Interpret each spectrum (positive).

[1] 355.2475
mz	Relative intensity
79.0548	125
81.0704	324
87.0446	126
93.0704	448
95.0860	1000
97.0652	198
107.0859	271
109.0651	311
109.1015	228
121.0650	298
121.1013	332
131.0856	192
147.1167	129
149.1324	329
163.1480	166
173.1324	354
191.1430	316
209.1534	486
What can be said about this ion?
The ion is C20H35O5+. Retention 379 s.
Peak assignments: 79.0548: C6H7+ | 81.0704: C6H9+ | 87.0446: C4H7O2+ | 93.0704: C7H9+ | 95.0860: C7H11+ | 97.0652: C6H9O+ | 107.0859: C8H11+ | 109.0651: C7H9O+ | 109.1015: C8H13+ | 121.0650: C8H9O+ | 147.1167: C11H15+ | 149.1324: C11H17+ | 163.1480: C12H19+ loss of C8H16O5 | 173.1324: C13H17+ loss of C7H18O5 | 191.1430: C13H19O+ loss of C7H16O4 | 209.1534: C13H21O2+ loss of C7H14O3

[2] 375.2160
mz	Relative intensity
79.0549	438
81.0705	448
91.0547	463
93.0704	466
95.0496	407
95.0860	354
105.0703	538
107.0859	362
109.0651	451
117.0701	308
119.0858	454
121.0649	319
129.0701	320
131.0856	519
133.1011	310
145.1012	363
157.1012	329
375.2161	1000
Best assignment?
The ion is C22H31O5+. Retention 380 s.
Peak assignments: 79.0549: C6H7+ | 81.0705: C6H9+ | 91.0547: C7H7+ | 93.0704: C7H9+ | 95.0496: C6H7O+ | 95.0860: C7H11+ | 105.0703: C8H9+ | 107.0859: C8H11+ | 109.0651: C7H9O+ | 117.0701: C9H9+ | 119.0858: C9H11+ | 121.0649: C8H9O+ | 129.0701: C10H9+ | 157.1012: C12H13+ | 375.2161: C22H31O5+ precursor

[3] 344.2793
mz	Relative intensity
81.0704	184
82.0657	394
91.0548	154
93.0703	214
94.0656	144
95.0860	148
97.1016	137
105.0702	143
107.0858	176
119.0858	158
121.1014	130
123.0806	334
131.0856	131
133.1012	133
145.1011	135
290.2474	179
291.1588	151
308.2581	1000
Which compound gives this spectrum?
The ion is C19H38NO4+. Retention 382 s.
Peak assignments: 81.0704: C6H9+ | 82.0657: C5H8N+ | 91.0548: C7H7+ | 93.0703: C7H9+ | 94.0656: C6H8N+ | 95.0860: C7H11+ | 97.1016: C7H13+ | 105.0702: C8H9+ | 107.0858: C8H11+ | 119.0858: C9H11+ | 290.2474: C19H32NO+ loss of 3 H2O | 308.2581: C19H34NO2+ loss of 2 H2O

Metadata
Source given for the study: environmental samples
Mass spectrometer: Q Exactive
Method: positive mode
Setting: sea foam
Material: seawater dissolved organic matter
Extract: PPL solid-phase extraction
Dataset: Environmental Metabolomics from California Redtide April/May 2020
Tags: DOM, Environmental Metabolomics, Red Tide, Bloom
